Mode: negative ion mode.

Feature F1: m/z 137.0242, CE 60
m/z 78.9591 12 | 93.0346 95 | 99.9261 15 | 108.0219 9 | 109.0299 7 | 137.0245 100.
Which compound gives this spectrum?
The ion is C7H5O3-. Likely class: Benzene and substituted derivatives. Confidence 1.00. Retention time: 896 s.
Peak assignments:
- 137.0245 precursor
- 109.0299 C6H5O2-
- 93.0346 C6H5O-

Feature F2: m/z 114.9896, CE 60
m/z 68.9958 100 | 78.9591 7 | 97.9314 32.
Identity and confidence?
Not annotated. Retention time: 888 s.

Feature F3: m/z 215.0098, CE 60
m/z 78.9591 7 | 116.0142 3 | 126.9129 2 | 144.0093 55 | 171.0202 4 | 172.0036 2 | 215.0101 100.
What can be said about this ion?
C10H3N2O4-; most likely C10H4N2O4 as [M-H]-. No structure assigned. Confidence 0.98. Retention time: 899 s.
Possible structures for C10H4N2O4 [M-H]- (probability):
- pyrrolo[3,4-f]isoindole-1,3,5,7-tetrone, O=c1[nH]c(=O)c2cc3c(=O)[nH]c(=O)c3cc12: 49%
- pyrrolo[3,4-e]isoindole-1,3,6,8-tetrone, O=c1[nH]c(=O)c2c1ccc1c(=O)[nH]c(=O)c12: 11%
- 3,5-diiminofuro[3,4-f][2]benzofuran-1,7-dione, N=c1oc(=O)c2cc3c(=O)oc(=N)c3cc12: 4%
- none of these: 36%

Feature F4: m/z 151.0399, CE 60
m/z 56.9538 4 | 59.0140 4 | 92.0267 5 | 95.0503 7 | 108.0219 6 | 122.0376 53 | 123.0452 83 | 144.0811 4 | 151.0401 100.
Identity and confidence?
The ion is C8H7O3-. Confidence 1.00. Retention time: 895 s.
Peak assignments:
- 151.0401 precursor
- 123.0452 C7H7O2-
- 122.0376 C7H6O2-•
- 95.0503 C6H7O-
- 59.0140 C2H3O2-

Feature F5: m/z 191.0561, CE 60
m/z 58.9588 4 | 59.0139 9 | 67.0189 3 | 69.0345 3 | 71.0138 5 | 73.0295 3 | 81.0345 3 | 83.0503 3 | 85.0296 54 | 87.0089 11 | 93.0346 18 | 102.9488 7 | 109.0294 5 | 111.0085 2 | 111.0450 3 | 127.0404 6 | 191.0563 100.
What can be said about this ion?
Neutral formula C7H12O6 ([M-H]-); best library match Quinic acid, SMILES OC1CC(O)(C(=O)O)CC(O)C1O. A positional isomer or stereoisomer could give the same spectrum. Compound class: Organooxygen compounds. Retention time: 898 s.
Peak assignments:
- 191.0563 precursor
- 127.0404 C6H7O3-
- 111.0450 C6H7O2-
- 109.0294 C6H5O2-
- 93.0346 C6H5O-
- 87.0089 C3H3O3-
- 85.0296 C4H5O2-
- 83.0503 C5H7O-
- 81.0345 C5H5O-
- 73.0295 C3H5O2-
- 71.0138 C3H3O2-
- 69.0345 C4H5O-
- 67.0189 C4H3O-
- 59.0139 C2H3O2- acetate or sugar cross-ring ion

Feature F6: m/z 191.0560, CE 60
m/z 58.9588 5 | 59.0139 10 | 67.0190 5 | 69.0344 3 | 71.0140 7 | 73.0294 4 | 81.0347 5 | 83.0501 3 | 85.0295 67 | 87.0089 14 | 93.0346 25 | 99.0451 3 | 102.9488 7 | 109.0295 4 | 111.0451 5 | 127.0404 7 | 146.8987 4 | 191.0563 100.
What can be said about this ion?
Level 2: Quinic acid | C7H12O6 | [M-H]- | O=C(O)C1(O)CC(O)C(O)C(O)C1. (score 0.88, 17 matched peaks). Retention time: 880 s.
Peak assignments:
- 191.0563 precursor
- 127.0404 C6H7O3-
- 111.0451 C6H7O2-
- 109.0295 C6H5O2-
- 99.0451 C5H7O2-
- 93.0346 C6H5O-
- 87.0089 C3H3O3-
- 85.0295 C4H5O2-
- 83.0501 C5H7O-
- 81.0347 C5H5O-
- 73.0294 C3H5O2-
- 71.0140 C3H3O2-
- 69.0344 C4H5O-
- 67.0190 C4H3O-
- 59.0139 C2H3O2- acetate or sugar cross-ring ion

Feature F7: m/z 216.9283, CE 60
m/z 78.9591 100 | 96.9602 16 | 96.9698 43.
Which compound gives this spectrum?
Unknown. Retention time: 886 s.

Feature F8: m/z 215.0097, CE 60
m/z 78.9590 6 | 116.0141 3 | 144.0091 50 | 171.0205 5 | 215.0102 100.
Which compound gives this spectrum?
C10H3N2O4-; most likely C10H4N2O4 as [M-H]-. No structure assigned. Confidence 0.99. Retention time: 881 s.
Possible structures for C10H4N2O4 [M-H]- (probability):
- pyrrolo[3,4-f]isoindole-1,3,5,7-tetrone, O=c1[nH]c(=O)c2cc3c(=O)[nH]c(=O)c3cc12: 49%
- pyrrolo[3,4-e]isoindole-1,3,6,8-tetrone, O=c1[nH]c(=O)c2c1ccc1c(=O)[nH]c(=O)c12: 11%
- 3,5-diiminofuro[3,4-f][2]benzofuran-1,7-dione, N=c1oc(=O)c2cc3c(=O)oc(=N)c3cc12: 4%
- none of these: 36%

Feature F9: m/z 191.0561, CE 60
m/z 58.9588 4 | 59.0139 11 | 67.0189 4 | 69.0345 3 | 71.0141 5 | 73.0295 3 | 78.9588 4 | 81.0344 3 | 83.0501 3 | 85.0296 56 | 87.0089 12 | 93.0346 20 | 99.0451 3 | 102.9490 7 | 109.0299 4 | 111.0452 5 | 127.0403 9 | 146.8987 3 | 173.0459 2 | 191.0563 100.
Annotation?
C7H12O6, seen as [M-H]-. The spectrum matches Quinic acid, O=C(O)C1(O)CC(O)C(O)C(O)C1 (MSI level 2). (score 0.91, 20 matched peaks). Retention time: 889 s.
Peak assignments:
- 191.0563 precursor
- 173.0459 C7H9O5-
- 127.0403 C6H7O3-
- 111.0452 C6H7O2-
- 109.0299 C6H5O2-
- 99.0451 C5H7O2-
- 93.0346 C6H5O-
- 87.0089 C3H3O3-
- 85.0296 C4H5O2-
- 83.0501 C5H7O-
- 81.0344 C5H5O-
- 73.0295 C3H5O2-
- 71.0141 C3H3O2-
- 69.0345 C4H5O-
- 67.0189 C4H3O-
- 59.0139 C2H3O2- acetate or sugar cross-ring ion

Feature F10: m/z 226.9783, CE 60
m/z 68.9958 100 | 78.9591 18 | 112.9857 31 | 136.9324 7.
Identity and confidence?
The ion is C4HF6O4-. Likely class: Carboxylic acids and derivatives. Confidence 0.98. Retention time: 897 s.
Peak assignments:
- 112.9857 C2F3O2-
- 68.9958 CF3-

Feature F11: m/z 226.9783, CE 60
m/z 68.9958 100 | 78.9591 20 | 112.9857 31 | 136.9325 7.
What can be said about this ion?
The ion is C4HF6O4-. Likely class: Carboxylic acids and derivatives. Confidence 0.98. Retention time: 888 s.
Peak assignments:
- 112.9857 C2F3O2-
- 68.9958 CF3-

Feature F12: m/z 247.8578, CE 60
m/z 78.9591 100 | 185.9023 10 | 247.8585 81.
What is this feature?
No confident match or formula. Retention time: 891 s.

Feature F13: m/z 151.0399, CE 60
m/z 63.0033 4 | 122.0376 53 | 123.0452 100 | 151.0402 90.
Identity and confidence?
The ion is C8H7O3-. Confidence 1.00. Retention time: 886 s.
Peak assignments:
- 151.0402 precursor
- 123.0452 C7H7O2-
- 122.0376 C7H6O2-•

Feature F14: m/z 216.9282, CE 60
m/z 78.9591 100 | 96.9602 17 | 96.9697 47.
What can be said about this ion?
No confident match or formula. Retention time: 877 s.

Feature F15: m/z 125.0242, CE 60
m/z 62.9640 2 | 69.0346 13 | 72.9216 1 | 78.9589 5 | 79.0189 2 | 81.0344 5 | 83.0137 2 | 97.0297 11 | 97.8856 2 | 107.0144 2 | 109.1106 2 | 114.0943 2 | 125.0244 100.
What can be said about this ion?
Formula C6H6O3, ion [M-H]-. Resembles Pyrogallol (Oc1cccc(O)c1O) but not peak for peak; possibly an isomer. Alternative with the same formula: 1,2,4-benzenetriol (Oc1ccc(O)c(O)c1). Class: Phenols. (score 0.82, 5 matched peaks). Retention time: 883 s.
Peak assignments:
- 125.0244 precursor
- 97.0297 C5H5O2-
- 81.0344 C5H5O-
- 79.0189 C5H3O-
- 69.0346 C4H5O-

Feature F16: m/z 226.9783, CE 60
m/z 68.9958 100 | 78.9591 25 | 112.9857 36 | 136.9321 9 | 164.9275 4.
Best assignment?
The ion is C4HF6O4-. Likely class: Carboxylic acids and derivatives. Confidence 0.98. Retention time: 879 s.
Peak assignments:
- 112.9857 C2F3O2-
- 68.9958 CF3-

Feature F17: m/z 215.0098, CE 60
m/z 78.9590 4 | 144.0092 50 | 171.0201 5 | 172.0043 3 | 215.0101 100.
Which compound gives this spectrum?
C10H3N2O4-; most likely C10H4N2O4 as [M-H]-. No structure assigned. Confidence 0.99. Retention time: 890 s.
Possible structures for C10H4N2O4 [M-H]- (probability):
- pyrrolo[3,4-f]isoindole-1,3,5,7-tetrone, O=c1[nH]c(=O)c2cc3c(=O)[nH]c(=O)c3cc12: 49%
- pyrrolo[3,4-e]isoindole-1,3,6,8-tetrone, O=c1[nH]c(=O)c2c1ccc1c(=O)[nH]c(=O)c12: 11%
- 3,5-diiminofuro[3,4-f][2]benzofuran-1,7-dione, N=c1oc(=O)c2cc3c(=O)oc(=N)c3cc12: 4%
- none of these: 36%

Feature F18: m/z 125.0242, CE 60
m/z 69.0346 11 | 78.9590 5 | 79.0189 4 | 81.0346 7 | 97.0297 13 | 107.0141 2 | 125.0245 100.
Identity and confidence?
[M-H]-, C6H6O3, c1(O)cccc(O)c1O, Pyrogallol [level 2] Stereochemistry is not determined. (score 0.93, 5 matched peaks). Retention time: 892 s.
Peak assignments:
- 125.0245 precursor
- 97.0297 C5H5O2-
- 81.0346 C5H5O-
- 79.0189 C5H3O-
- 69.0346 C4H5O-

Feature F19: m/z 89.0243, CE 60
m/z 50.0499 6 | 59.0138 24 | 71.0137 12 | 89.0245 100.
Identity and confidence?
The ion is C3H5O3-. May be an in-source fragment. Confidence 0.99. Retention time: 879 s.
Peak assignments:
- 89.0245 precursor
- 71.0137 C3H3O2-
- 59.0138 C2H3O2-

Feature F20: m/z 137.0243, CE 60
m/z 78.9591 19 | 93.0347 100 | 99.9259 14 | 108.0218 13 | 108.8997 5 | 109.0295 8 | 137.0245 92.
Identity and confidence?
The ion is C7H5O3-. Likely class: Benzene and substituted derivatives. Confidence 1.00. Retention time: 881 s.
Peak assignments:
- 137.0245 precursor
- 109.0295 C6H5O2-
- 108.0218 C6H4O2-•
- 93.0347 C6H5O-

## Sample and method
Organism: Quercus ilex
Mass spectrometer: Thermo Q Exactive Orbitrap
Study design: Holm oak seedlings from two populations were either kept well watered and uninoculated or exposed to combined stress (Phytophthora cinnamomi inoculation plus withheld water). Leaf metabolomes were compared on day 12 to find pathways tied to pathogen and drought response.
Time: day 12
Treatment: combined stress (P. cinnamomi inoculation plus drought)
Method: negative mode
Material: leaf
Run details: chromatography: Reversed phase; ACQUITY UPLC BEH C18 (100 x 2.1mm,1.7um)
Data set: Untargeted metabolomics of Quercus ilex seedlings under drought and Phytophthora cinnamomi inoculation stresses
